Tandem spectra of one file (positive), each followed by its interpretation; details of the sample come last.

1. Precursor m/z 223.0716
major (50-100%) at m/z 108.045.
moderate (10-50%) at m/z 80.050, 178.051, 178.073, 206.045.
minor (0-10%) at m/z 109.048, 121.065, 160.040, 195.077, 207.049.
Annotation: Ion formula probably C10H11N2O4+. Confidence 0.64. Retention 1.6 min.
Peaks:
80.050 C5H6N+
108.045 C6H6NO+
121.065 C8H9O+
160.040 C9H6NO2+
178.051 C9H8NO3+
195.077 C9H11N2O3+
206.045 C10H8NO4+

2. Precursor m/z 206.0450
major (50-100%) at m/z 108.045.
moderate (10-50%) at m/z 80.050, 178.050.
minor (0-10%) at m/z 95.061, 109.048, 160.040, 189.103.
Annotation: Ion formula C10H8NO4+; adduct and structure open. Confidence 0.99. Retention 1.6 min.
Peaks:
108.045 C6H6NO+
160.040 C9H6NO2+
178.050 C9H8NO3+

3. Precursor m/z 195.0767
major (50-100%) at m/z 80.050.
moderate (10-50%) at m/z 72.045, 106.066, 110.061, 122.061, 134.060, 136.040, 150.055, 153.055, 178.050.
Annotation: Ion formula C9H11N2O3+; adduct and structure open. Confidence 0.98. Retention 1.6 min.
Peaks:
72.045 C3H6NO+
80.050 C5H6N+
106.066 C7H8N+
110.061 C6H8NO+
122.061 C7H8NO+
134.060 C8H8NO+
136.040 C7H6NO2+
150.055 C8H8NO2+
153.055 C8H9O3+
178.050 C9H8NO3+

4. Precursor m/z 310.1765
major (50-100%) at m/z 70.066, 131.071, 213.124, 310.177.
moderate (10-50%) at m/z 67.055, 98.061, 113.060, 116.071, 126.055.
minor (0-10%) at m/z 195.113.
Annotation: Likely formula C15H23N3O4 ([M+H]+, ion C15H24N3O4+). Likely class: Polypeptides. Confidence 1.00. Retention 1.6 min.
Ranked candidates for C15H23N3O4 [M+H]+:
0.50 Pro-Pro-Pro, O=C(O)C1CCCN1C(=O)C1CCCN1C(=O)C1CCCN1
0.50 other
Peaks:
67.055 C5H7+
70.066 C4H8N+
98.061 C5H8NO+
113.060 C6H9O2+
116.071 C5H10NO2+
126.055 C6H8NO2+
131.071 C6H11O3+
195.113 C10H15N2O2+
213.124 C10H17N2O3+
310.177 C15H24N3O4+ (precursor)

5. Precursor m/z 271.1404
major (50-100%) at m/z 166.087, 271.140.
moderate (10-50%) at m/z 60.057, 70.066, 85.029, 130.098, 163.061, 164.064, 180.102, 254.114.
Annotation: Likely formula C11H18N4O4 ([M+H]+, ion C11H19N4O4+). Likely class: Carboxylic acids and derivatives. Confidence 0.83. Retention 1.7 min.
Peaks:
70.066 C4H8N+
85.029 C4H5O2+
130.098 C5H12N3O+
166.087 C9H12NO2+
180.102 C10H14NO2+
271.140 C11H19N4O4+ (precursor)

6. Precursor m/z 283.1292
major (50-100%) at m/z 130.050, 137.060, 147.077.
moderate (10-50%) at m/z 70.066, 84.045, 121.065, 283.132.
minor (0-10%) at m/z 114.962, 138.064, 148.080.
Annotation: Likely formula C13H18N2O5 ([M+H]+, ion C13H19N2O5+). Likely class: Carboxylic acids and derivatives. Confidence 0.97. Retention 1.7 min.
Ranked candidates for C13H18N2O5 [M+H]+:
0.13 COc1cc(CNC(CCC(N)=O)C(=O)O)ccc1O
0.06 COc1cc(CNC(=O)CCC(N)C(=O)O)ccc1O (in silico)
0.81 other
Peaks:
70.066 C4H8N+
84.045 C4H6NO+
121.065 C8H9O+
130.050 C5H8NO3+
137.060 C8H9O2+
147.077 C5H11N2O3+
283.132 C13H19N2O5+ (precursor)

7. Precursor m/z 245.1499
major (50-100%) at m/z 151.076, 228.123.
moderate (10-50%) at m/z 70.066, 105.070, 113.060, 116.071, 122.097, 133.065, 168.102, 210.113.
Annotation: Ion formula C11H21N2O4+; adduct and structure open. Confidence 0.99. Retention 1.7 min.
Peaks:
70.066 C4H8N+
105.070 C8H9+
113.060 C6H9O2+
116.071 C5H10NO2+
122.097 C8H12N+
133.065 C9H9O+
151.076 C9H11O2+
168.102 C9H14NO2+
210.113 C11H16NO3+
228.123 C11H18NO4+

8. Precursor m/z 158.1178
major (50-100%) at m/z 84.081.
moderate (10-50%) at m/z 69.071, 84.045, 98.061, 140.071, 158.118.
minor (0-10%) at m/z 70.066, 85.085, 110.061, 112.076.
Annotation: Likely formula C8H15NO2 ([M+H]+, ion C8H16NO2+). Confidence 0.92. Retention 1.7 min.
Peaks:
69.071 C5H9+
70.066 C4H8N+
84.045 C4H6NO+
84.081 C5H10N+
98.061 C5H8NO+
110.061 C6H8NO+
112.076 C6H10NO+
158.118 C8H16NO2+ (precursor)

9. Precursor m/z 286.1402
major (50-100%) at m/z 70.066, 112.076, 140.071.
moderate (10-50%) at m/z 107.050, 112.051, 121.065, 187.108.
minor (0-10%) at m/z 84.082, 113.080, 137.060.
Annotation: Likely formula C12H19N3O5 ([M+H]+, ion C12H20N3O5+). Likely class: Carboxylic acids and derivatives. Confidence 0.94. Retention 1.7 min.
Ranked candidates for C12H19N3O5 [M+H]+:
0.15 CC(=O)N1CCCC1C(=O)NC(CCC(N)=O)C(=O)O (in silico)
0.85 other
Peaks:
70.066 C4H8N+
84.082 C5H10N+
107.050 C7H7O+
112.051 C4H6N3O+
112.076 C6H10NO+
121.065 C8H9O+
137.060 C8H9O2+
140.071 C7H10NO2+
187.108 C8H15N2O3+

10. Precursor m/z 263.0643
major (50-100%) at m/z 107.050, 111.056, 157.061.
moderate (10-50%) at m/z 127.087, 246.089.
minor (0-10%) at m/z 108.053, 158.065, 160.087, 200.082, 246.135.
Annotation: Ion formula C10H12N2NaO5+; adduct and structure open. This ion alone may not settle the call. Confidence 0.93. Retention 1.7 min.
Peaks:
107.050 C7H7O+
111.056 C5H7N2O+
127.087 C6H11N2O+
157.061 C6H9N2O3+

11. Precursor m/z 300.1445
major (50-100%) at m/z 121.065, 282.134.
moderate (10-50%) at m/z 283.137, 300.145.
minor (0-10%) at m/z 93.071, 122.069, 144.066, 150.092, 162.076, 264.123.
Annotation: Likely formula C14H21NO6 ([M+H]+, ion C14H22NO6+). Confidence 0.99. Retention 1.7 min.
Ranked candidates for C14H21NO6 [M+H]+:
0.06 Oc1ccc(CCNCC2(O)OCC(O)C(O)C2O)cc1 (in silico)
0.05 OCC1OC(O)(CNCCc2ccc(O)cc2)C(O)C1O (in silico)
0.89 other
Peaks:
93.071 C7H9+
121.065 C8H9O+
144.066 C6H10NO3+
150.092 C9H12NO+
162.076 C6H12NO4+
282.134 C14H20NO5+
300.145 C14H22NO6+ (precursor)

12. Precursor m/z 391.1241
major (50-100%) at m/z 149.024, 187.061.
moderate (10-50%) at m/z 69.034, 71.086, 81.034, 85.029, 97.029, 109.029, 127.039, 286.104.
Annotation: Likely formula C16H22O11 ([M+H]+, ion C16H23O11+). Confidence 0.74. Retention 1.7 min.
Peaks:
69.034 C4H5O+
71.086 C5H11+
81.034 C5H5O+
85.029 C4H5O2+
97.029 C5H5O2+
109.029 C6H5O2+
127.039 C6H7O3+
149.024 C8H5O3+
187.061 C8H11O5+

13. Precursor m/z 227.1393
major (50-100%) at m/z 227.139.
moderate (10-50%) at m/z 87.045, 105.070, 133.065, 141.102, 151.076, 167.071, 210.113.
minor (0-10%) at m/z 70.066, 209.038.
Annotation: Likely formula C11H15NO3 ([M+NH4]+, ion C11H19N2O3+). Confidence 0.83. Retention 1.7 min.
Ranked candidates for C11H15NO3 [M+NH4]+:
0.32 2-acetamido-3-cyclohexa-1,4-dien-1-ylpropanoic acid, CC(=O)NC(CC1=CCC=CC1)C(=O)O
0.68 other
Peaks:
70.066 C4H8N+
87.045 C4H7O2+
105.070 C8H9+
133.065 C9H9O+
141.102 C7H13N2O+
151.076 C9H11O2+
167.071 C9H11O3+
210.113 C11H16NO3+
227.139 C11H19N2O3+ (precursor)

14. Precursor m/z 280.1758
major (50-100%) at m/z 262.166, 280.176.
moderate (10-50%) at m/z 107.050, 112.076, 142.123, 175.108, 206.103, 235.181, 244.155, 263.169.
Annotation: Likely formula C12H25NO6 ([M+H]+, ion C12H26NO6+). Confidence 0.91. Retention 1.7 min.
Peaks:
107.050 C7H7O+
112.076 C6H10NO+
142.123 C8H16NO+
206.103 C8H16NO5+
244.155 C12H22NO4+
262.166 C12H24NO5+
280.176 C12H26NO6+ (precursor)

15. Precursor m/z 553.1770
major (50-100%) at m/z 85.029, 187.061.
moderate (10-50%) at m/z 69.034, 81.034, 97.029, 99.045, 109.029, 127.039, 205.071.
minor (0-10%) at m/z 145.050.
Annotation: Ion formula C22H33O16+; adduct and structure open. Confidence 0.97. Retention 1.7 min.
Peaks:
69.034 C4H5O+
81.034 C5H5O+
85.029 C4H5O2+
97.029 C5H5O2+
99.045 C5H7O2+
109.029 C6H5O2+
127.039 C6H7O3+
145.050 C6H9O4+
187.061 C8H11O5+
205.071 C8H13O6+

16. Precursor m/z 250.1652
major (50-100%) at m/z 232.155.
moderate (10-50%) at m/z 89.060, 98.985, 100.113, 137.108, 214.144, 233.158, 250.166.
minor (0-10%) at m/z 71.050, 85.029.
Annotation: Likely formula C11H23NO5 ([M+H]+, ion C11H24NO5+). Likely class: Organooxygen compounds. Confidence 0.99. Retention 1.7 min.
Peaks:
71.050 C4H7O+
85.029 C4H5O2+
89.060 C4H9O2+
100.113 C6H14N+
214.144 C11H20NO3+
232.155 C11H22NO4+
250.166 C11H24NO5+ (precursor)

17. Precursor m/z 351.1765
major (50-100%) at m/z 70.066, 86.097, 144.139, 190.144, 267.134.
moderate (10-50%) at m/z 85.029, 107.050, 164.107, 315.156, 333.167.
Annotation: Likely formula C14H26N2O8 ([M+H]+, ion C14H27N2O8+). Likely class: Carboxylic acids and derivatives. Confidence 0.92. Retention 1.7 min.
Peaks:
70.066 C4H8N+
85.029 C4H5O2+
86.097 C5H12N+
107.050 C7H7O+
144.139 C8H18NO+
164.107 C10H14NO+
190.144 C9H20NO3+
267.134 C13H19N2O4+
315.156 C14H23N2O6+
333.167 C14H25N2O7+

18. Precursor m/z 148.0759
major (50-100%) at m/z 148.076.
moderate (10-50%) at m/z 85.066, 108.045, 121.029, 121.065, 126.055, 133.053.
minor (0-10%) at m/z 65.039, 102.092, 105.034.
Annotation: Ion formula C9H10NO+; adduct and structure open. Confidence 0.97. Retention 1.8 min.
Peaks:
65.039 C5H5+
105.034 C7H5O+
108.045 C6H6NO+
121.065 C8H9O+
133.053 C8H7NO+•
148.076 C9H10NO+ (precursor)

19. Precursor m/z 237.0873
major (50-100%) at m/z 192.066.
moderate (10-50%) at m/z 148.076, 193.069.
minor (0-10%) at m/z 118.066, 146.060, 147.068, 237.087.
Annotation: Likely formula C11H12N2O4 ([M+H]+, ion C11H13N2O4+). Confidence 0.84. Retention 1.8 min.
Peaks:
118.066 C8H8N+
146.060 C9H8NO+
148.076 C9H10NO+
192.066 C10H10NO3+
237.087 C11H13N2O4+ (precursor)

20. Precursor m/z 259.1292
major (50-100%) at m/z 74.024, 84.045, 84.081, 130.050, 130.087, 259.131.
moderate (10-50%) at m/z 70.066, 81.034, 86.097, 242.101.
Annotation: Likely formula C11H18N2O5 ([M+H]+, ion C11H19N2O5+). Likely class: Carboxylic acids and derivatives. Confidence 0.83. Retention 1.8 min.
Peaks:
70.066 C4H8N+
74.024 C2H4NO2+
81.034 C5H5O+
84.045 C4H6NO+
84.081 C5H10N+
86.097 C5H12N+
130.050 C5H8NO3+
130.087 C6H12NO2+
259.131 C11H19N2O5+ (precursor)

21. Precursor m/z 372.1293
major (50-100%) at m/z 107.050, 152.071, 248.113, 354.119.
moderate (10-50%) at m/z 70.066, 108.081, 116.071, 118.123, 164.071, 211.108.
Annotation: Ion formula C16H22NO9+; adduct and structure open. Confidence 0.93. Retention 1.8 min.
Peaks:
70.066 C4H8N+
107.050 C7H7O+
108.081 C7H10N+
116.071 C5H10NO2+
118.123 C6H16NO+
152.071 C8H10NO2+
164.071 C9H10NO2+
248.113 C10H18NO6+
354.119 C16H20NO8+

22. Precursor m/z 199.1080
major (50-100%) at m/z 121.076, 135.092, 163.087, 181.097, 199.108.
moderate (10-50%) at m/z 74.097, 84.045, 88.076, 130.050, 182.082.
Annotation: Likely formula C9H14N2O3 ([M+H]+, ion C9H15N2O3+). Confidence 0.97. Retention 1.8 min.
Ranked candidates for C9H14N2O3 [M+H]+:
0.32 2-Methyl-3-(2',3',4'-trihydroxybutyl)pyrazine, Cc1nccnc1CC(O)C(O)CO
0.11 4-(6-methylpyrazin-2-yl)butane-1,2,3-triol, Cc1cncc(CC(O)C(O)CO)n1
0.57 other
Peaks:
74.097 C4H12N+
84.045 C4H6NO+
88.076 C4H10NO+
121.076 C7H9N2+
130.050 C5H8NO3+
135.092 C8H11N2+
163.087 C9H11N2O+
181.097 C9H13N2O2+
182.082 C9H12NO3+
199.108 C9H15N2O3+ (precursor)

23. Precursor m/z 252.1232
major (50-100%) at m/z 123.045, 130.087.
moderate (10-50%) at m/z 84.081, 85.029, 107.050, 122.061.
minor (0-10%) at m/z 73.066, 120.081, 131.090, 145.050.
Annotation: Likely formula C13H17NO4 ([M+H]+, ion C13H18NO4+). Confidence 0.97. Retention 1.8 min.
Peaks:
73.066 C4H9O+
84.081 C5H10N+
85.029 C4H5O2+
107.050 C7H7O+
120.081 C8H10N+
122.061 C7H8NO+
123.045 C7H7O2+
130.087 C6H12NO2+
145.050 C6H9O4+

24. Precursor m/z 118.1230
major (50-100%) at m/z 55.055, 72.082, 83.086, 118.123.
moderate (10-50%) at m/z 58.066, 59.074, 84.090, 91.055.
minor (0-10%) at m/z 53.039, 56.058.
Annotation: Likely formula C6H15NO ([M+H]+, ion C6H16NO+). Confidence 0.97. Retention 1.8 min.
Ranked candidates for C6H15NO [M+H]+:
0.10 6-Amino-1-hexanol, NCCCCCCO
0.90 other
Peaks:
53.039 C4H5+
55.055 C4H7+
58.066 C3H8N+
72.082 C4H10N+
83.086 C6H11+
118.123 C6H16NO+ (precursor)

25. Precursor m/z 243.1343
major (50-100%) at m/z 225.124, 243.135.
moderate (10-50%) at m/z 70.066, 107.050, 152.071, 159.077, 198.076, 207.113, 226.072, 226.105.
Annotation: Ion formula C11H19N2O4+; adduct and structure open. Confidence 0.96. Retention 1.8 min.
Peaks:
70.066 C4H8N+
107.050 C7H7O+
152.071 C8H10NO2+
159.077 C6H11N2O3+
198.076 C9H12NO4+
207.113 C11H15N2O2+
225.124 C11H17N2O3+
243.135 C11H19N2O4+ (precursor)

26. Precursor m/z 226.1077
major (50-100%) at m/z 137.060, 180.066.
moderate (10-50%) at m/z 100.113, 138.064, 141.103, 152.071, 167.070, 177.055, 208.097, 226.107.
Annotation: Likely formula C11H15NO4 ([M+H]+, ion C11H16NO4+). Confidence 0.91. Retention 1.9 min.
Peaks:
137.060 C8H9O2+
152.071 C8H10NO2+
167.070 C9H11O3+
177.055 C10H9O3+
180.066 C9H10NO3+
226.107 C11H16NO4+ (precursor)

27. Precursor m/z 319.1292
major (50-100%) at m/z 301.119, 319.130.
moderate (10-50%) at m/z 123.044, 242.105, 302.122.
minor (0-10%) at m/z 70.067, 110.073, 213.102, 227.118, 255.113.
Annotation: Likely formula C16H18N2O5 ([M+H]+, ion C16H19N2O5+). Confidence 0.82. Retention 1.9 min.
Peaks:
123.044 C7H7O2+
213.102 C13H13N2O+
227.118 C14H15N2O+
242.105 C14H14N2O2+•
255.113 C15H15N2O2+
301.119 C16H17N2O4+
319.130 C16H19N2O5+ (precursor)

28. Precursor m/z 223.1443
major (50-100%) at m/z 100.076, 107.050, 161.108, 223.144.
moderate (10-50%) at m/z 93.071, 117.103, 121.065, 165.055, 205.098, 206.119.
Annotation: Ion formula C12H19N2O2+; adduct and structure open. Confidence 0.93. Retention 1.9 min.
Peaks:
93.071 C7H9+
100.076 C5H10NO+
107.050 C7H7O+
117.103 C5H13N2O+
121.065 C8H9O+
161.108 C10H13N2+
206.119 C12H16NO2+
223.144 C12H19N2O2+ (precursor)

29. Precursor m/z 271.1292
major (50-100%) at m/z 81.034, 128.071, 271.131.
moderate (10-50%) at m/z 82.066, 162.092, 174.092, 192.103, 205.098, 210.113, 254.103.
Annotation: Ion formula C12H19N2O5+; adduct and structure open. Confidence 0.97. Retention 1.9 min.
Peaks:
81.034 C5H5O+
82.066 C5H8N+
128.071 C6H10NO2+
162.092 C10H12NO+
174.092 C11H12NO+
192.103 C11H14NO2+
205.098 C11H13N2O2+
210.113 C11H16NO3+
254.103 C12H16NO5+
271.131 C12H19N2O5+ (precursor)

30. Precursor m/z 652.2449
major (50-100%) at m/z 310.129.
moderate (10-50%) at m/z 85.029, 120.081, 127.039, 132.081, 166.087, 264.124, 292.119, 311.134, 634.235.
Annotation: Likely formula C27H41NO17 ([M+H]+, ion C27H42NO17+). Confidence 0.99. Retention 1.9 min.
Peaks:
85.029 C4H5O2+
120.081 C8H10N+
127.039 C6H7O3+
132.081 C9H10N+
166.087 C9H12NO2+
264.124 C14H18NO4+
292.119 C15H18NO5+
310.129 C15H20NO6+

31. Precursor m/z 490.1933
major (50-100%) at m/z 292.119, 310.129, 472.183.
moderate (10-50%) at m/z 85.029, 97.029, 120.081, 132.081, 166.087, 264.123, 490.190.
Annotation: Likely formula C21H31NO12 ([M+H]+, ion C21H32NO12+). Confidence 0.96. Retention 1.9 min.
Ranked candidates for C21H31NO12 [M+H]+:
0.19 O=C(O)C(Cc1ccccc1)NCC1(O)OCC(O)C(OC2OC(CO)C(O)C(O)C2O)C1O
0.05 O=C(O)C(Cc1ccccc1)NCC1(O)OC(CO)C(OC2OC(CO)C(O)C(O)C2O)C1O (in silico)
0.76 other
Peaks:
85.029 C4H5O2+
97.029 C5H5O2+
120.081 C8H10N+
132.081 C9H10N+
166.087 C9H12NO2+
264.123 C14H18NO4+
292.119 C15H18NO5+
310.129 C15H20NO6+
472.183 C21H30NO11+
490.190 C21H32NO12+ (precursor)

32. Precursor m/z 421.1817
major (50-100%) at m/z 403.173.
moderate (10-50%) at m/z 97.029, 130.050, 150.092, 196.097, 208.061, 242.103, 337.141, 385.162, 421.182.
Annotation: Level 4: C17H28N2O10 | [M+H]+. Retention 1.9 min.
Peaks:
97.029 C5H5O2+
130.050 C5H8NO3+
150.092 C9H12NO+
196.097 C10H14NO3+
208.061 C10H10NO4+
242.103 C11H16NO5+
337.141 C16H21N2O6+
385.162 C17H25N2O8+
403.173 C17H27N2O9+
421.182 C17H29N2O10+ (precursor)

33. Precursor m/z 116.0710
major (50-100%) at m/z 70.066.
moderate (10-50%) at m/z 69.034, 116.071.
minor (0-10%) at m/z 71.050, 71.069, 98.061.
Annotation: Ion formula C5H10NO2+; adduct and structure open. Likely class: Carboxylic acids and derivatives. May be an in-source fragment. Confidence 1.00. Retention 2.0 min.
Peaks:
69.034 C4H5O+
70.066 C4H8N+
71.050 C4H7O+
98.061 C5H8NO+
116.071 C5H10NO2+ (precursor)

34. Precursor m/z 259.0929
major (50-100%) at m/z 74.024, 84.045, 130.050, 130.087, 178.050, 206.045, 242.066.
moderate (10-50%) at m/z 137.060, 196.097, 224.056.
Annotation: Ion formula C10H15N2O6+; adduct and structure open. Confidence 1.00. Retention 2.0 min.
Peaks:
74.024 C2H4NO2+
84.045 C4H6NO+
130.050 C5H8NO3+
130.087 C6H12NO2+
137.060 C8H9O2+
178.050 C9H8NO3+
206.045 C10H8NO4+
224.056 C10H10NO5+
242.066 C10H12NO6+

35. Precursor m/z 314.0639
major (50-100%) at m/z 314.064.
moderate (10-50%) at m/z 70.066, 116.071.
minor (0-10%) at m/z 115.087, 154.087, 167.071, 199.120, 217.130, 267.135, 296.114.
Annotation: Ion formula C11H17KNO7+; adduct and structure open. This ion alone may not settle the call. Confidence 0.95. Retention 2.0 min.
Peaks:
70.066 C4H8N+
116.071 C5H10NO2+
154.087 C8H12NO2+
167.071 C9H11O3+
314.064 C11H17KNO7+ (precursor)

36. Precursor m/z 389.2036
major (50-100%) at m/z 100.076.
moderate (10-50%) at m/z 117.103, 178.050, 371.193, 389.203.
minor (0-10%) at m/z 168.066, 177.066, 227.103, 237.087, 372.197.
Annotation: Likely formula C16H28N4O7 ([M+H]+, ion C16H29N4O7+). Confidence 0.94. Retention 2.0 min.
Ranked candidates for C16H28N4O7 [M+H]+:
0.21 CC(=O)NCCCNC(=O)CC(O)(CC(=O)NCCCNC(C)=O)C(=O)O (in silico)
0.79 other
Peaks:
100.076 C5H10NO+
117.103 C5H13N2O+
168.066 C8H10NO3+
177.066 C9H9N2O2+
178.050 C9H8NO3+
227.103 C10H15N2O4+
371.193 C16H27N4O6+
389.203 C16H29N4O7+ (precursor)

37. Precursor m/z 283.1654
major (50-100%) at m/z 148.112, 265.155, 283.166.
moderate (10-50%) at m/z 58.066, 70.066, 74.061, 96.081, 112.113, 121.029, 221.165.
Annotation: Ion formula probably C14H23N2O4+. Confidence 0.90. Retention 2.0 min.
Peaks:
58.066 C3H8N+
70.066 C4H8N+
74.061 C3H8NO+
96.081 C6H10N+
112.113 C7H14N+
121.029 C7H5O2+
148.112 C10H14N+
221.165 C13H21N2O+
265.155 C14H21N2O3+
283.166 C14H23N2O4+ (precursor)

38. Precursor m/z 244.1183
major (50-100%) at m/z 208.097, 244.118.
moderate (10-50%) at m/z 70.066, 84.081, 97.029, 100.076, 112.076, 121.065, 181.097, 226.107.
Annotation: Ion formula C11H18NO5+; adduct and structure open. Confidence 0.99. Retention 2.0 min.
Peaks:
70.066 C4H8N+
84.081 C5H10N+
97.029 C5H5O2+
100.076 C5H10NO+
112.076 C6H10NO+
121.065 C8H9O+
208.097 C11H14NO3+
226.107 C11H16NO4+
244.118 C11H18NO5+ (precursor)

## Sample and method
Organism or sample type: Cyrtopodium glutiniferum
Acquired on: Q Exactive Plus
Study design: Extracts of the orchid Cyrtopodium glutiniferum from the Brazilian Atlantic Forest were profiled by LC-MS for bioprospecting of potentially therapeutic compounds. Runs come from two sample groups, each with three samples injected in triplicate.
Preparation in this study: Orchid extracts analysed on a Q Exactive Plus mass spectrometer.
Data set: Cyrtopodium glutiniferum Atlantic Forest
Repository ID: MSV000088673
